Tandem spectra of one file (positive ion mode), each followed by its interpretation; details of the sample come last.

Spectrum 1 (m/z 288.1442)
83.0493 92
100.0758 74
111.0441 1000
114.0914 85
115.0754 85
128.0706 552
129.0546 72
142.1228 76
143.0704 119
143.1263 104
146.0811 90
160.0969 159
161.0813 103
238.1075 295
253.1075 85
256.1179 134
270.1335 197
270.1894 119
Composition C13H22NO6+; not identified further. Confidence 1.00. Elutes at 4.0 min.

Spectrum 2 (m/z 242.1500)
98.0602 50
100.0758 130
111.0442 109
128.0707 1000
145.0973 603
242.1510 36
Ion formula probably C11H20N3O3+. This ion alone may not settle the call. Confidence 0.75. Elutes at 1.9 min.

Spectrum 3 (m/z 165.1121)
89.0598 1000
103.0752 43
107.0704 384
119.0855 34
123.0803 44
Ion C7H17O4+, likely [M+H]+ of C7H16O4; structure open. Likely class: Organooxygen compounds. Confidence 0.98. Elutes at 1.8 min.

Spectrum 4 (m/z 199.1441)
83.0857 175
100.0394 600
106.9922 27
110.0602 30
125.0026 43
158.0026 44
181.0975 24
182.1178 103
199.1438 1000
Composition C10H19N2O2+; not identified further. Confidence 1.00. Elutes at 1.5 min.

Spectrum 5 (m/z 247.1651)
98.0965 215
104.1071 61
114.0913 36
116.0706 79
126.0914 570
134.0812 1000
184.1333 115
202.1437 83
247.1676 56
Ion formula probably C11H23N2O4+. Confidence 0.87. Elutes at 1.9 min.

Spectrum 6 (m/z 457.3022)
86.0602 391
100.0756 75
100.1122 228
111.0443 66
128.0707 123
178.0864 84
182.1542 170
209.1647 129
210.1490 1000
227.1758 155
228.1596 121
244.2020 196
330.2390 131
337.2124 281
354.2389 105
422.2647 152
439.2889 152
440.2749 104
Ion C22H41N4O6+, likely [M+H]+ of C22H40N4O6; structure open. Likely class: Carboxylic acids and derivatives. Confidence 0.98. Elutes at 4.0 min.
Structure candidates for C22H40N4O6 [M+H]+, most likely first: 0.16 NC(=O)CCCCC(=O)NCCCCCCNC(=O)CCCCC(=O)NCCCC(=O)O (in silico) | 0.84 something else

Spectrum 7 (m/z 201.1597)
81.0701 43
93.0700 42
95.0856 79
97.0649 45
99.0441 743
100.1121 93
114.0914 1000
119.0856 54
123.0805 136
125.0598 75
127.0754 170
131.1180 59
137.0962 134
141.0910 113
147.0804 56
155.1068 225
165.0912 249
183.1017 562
Ion C10H21N2O2+, likely [M+H]+ of C10H20N2O2; structure open. Confidence 0.93. Elutes at 3.2 min.

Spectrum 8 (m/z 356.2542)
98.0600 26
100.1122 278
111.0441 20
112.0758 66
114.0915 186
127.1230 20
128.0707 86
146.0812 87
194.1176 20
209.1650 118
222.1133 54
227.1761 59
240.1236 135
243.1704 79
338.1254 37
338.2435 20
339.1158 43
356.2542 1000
Ion formula probably C18H34N3O4+. Confidence 0.72. Elutes at 2.7 min.

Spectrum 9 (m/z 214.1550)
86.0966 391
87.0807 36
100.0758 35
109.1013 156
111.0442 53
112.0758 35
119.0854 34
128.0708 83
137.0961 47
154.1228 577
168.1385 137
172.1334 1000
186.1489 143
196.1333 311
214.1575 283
Ion formula probably C10H20N3O2+. Confidence 0.72. Elutes at 4.2 min.

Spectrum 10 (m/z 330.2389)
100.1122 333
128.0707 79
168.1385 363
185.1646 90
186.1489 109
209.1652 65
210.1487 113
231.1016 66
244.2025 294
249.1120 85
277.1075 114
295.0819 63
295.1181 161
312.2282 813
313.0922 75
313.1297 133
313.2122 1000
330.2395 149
Ion C16H32N3O4+, likely [M+H]+ of C16H31N3O4; structure open. Confidence 0.87. Elutes at 3.3 min.

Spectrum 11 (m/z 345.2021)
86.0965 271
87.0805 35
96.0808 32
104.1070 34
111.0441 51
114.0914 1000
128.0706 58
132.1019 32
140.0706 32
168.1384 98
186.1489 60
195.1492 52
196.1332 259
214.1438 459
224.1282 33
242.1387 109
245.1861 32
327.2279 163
Ion C16H29N2O6+, likely [M+H]+ of C16H28N2O6; structure open. Confidence 0.98. Elutes at 4.1 min.

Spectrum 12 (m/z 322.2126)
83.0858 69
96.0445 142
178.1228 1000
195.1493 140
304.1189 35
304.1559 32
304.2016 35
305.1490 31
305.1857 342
Ion formula probably C17H28N3O3+. Confidence 0.77. Elutes at 4.2 min.

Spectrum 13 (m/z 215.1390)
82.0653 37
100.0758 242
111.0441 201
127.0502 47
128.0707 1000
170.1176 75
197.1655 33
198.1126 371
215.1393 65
Ion C10H19N2O3+, likely [M+H]+ of C10H18N2O3; structure open. Confidence 0.85. Elutes at 1.6 min.

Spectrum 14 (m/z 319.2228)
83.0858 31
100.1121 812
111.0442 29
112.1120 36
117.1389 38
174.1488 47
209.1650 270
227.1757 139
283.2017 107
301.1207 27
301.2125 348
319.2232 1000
Ion C15H31N2O5+, likely [M+H]+ of C15H30N2O5; structure open. Likely class: Fatty Acyls. Confidence 0.95. Elutes at 2.3 min.
Structure candidates for C15H30N2O5 [M+H]+, most likely first: 0.13 NCCCCCCNC(=O)CCCCC(=O)OCC(O)CO (in silico) | 0.87 something else

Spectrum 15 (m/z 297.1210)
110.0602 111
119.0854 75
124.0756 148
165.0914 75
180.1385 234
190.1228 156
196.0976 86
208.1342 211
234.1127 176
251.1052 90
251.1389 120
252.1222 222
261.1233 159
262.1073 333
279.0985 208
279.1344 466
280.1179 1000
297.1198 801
Composition C15H18N2NaO3+; not identified further. This ion alone may not settle the call. Confidence 0.92. Elutes at 2.9 min.

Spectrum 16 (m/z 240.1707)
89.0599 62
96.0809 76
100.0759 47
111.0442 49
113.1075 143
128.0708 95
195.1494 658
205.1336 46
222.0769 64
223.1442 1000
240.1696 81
Composition C12H22N3O2+; not identified further. Confidence 1.00. Elutes at 3.3 min.
Structure candidates for C12H21N3O2 [M+H]+, most likely first: 0.15 N#CCCCCCNC(=O)CCCCC(N)=O (in silico) | 0.85 something else

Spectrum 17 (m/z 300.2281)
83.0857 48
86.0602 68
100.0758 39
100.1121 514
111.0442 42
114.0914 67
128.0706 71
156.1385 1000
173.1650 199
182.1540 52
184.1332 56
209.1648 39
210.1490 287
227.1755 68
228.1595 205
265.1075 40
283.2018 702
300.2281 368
Ion C15H30N3O3+, likely [M+H]+ of C15H29N3O3; structure open. Confidence 0.87. Elutes at 3.8 min.

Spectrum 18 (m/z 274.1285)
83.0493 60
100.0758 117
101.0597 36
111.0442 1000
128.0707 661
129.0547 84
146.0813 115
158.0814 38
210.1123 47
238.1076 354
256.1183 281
Ion C12H20NO6+, likely [M+H]+ of C12H19NO6; structure open. Confidence 0.96. Elutes at 2.8 min.

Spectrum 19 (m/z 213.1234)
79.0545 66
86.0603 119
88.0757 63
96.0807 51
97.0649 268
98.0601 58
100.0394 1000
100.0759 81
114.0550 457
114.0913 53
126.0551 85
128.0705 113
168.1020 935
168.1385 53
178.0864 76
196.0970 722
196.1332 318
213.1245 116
Composition C10H17N2O3+; not identified further. Confidence 1.00. Elutes at 2.7 min.

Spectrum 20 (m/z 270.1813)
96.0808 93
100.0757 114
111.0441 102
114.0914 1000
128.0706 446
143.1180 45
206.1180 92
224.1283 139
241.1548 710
Composition C13H24N3O3+; not identified further. This ion alone may not settle the call. Confidence 0.94. Elutes at 2.9 min.

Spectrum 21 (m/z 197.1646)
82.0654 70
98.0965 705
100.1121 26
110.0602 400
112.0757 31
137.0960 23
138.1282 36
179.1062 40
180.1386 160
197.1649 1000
Composition C11H21N2O+; not identified further. Confidence 0.99. Elutes at 3.0 min.

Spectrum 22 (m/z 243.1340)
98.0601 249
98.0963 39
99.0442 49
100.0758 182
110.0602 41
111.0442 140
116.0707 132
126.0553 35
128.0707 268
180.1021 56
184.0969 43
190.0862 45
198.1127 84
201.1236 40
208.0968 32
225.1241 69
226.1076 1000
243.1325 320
Composition C11H19N2O4+; not identified further. Confidence 1.00. Elutes at 1.5 min.

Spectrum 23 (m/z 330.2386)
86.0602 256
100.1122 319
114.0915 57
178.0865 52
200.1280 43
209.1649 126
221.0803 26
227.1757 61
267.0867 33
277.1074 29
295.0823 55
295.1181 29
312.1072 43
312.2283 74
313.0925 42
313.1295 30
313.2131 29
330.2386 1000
Composition C16H32N3O4+; not identified further. Confidence 0.99. Elutes at 2.4 min.

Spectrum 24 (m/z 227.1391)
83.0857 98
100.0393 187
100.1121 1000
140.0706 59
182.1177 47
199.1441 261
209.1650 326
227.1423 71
Composition C11H19N2O3+; not identified further. Confidence 0.99. Elutes at 3.9 min.

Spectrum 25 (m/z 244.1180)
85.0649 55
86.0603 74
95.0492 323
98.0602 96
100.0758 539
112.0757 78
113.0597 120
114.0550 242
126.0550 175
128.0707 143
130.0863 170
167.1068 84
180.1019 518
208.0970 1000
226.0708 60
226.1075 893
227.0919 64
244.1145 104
Composition C11H18NO5+; not identified further. Confidence 1.00. Elutes at 2.5 min.

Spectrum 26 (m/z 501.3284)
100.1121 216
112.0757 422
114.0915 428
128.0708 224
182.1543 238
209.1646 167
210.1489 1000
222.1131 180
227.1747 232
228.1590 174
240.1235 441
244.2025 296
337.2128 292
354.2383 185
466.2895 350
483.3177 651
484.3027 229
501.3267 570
Ion C24H45N4O7+, likely [M+H]+ of C24H44N4O7; structure open. Confidence 0.83. Elutes at 3.9 min.

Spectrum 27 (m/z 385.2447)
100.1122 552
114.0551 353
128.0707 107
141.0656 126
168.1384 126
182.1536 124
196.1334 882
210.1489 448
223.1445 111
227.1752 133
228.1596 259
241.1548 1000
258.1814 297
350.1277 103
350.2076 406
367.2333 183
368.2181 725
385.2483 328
Ion C18H33N4O5+, likely [M+H]+ of C18H32N4O5; structure open. Confidence 0.89. Elutes at 3.7 min.

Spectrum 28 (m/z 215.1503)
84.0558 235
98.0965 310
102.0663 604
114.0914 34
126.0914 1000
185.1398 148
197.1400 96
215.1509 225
Ion C9H19N4O2+, likely [M+H]+ of C9H18N4O2; structure open. Confidence 0.79. Elutes at 1.9 min.

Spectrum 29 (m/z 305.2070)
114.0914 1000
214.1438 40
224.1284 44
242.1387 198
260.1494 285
Composition C14H29N2O5+; not identified further. Confidence 0.97. Elutes at 3.8 min.
Structure candidates for C14H25NO5 [M+NH4]+, most likely first: 0.12 O=C(O)CCCCCCC(=O)NCCCCCC(=O)O (in silico) | 0.88 something else

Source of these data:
Source given for the study: environmental samples
Instrument: Q Exactive
Setting: coral reef
Material: reef water dissolved organic matter
Study: Moorea2021 Diel PearlJam Recharge
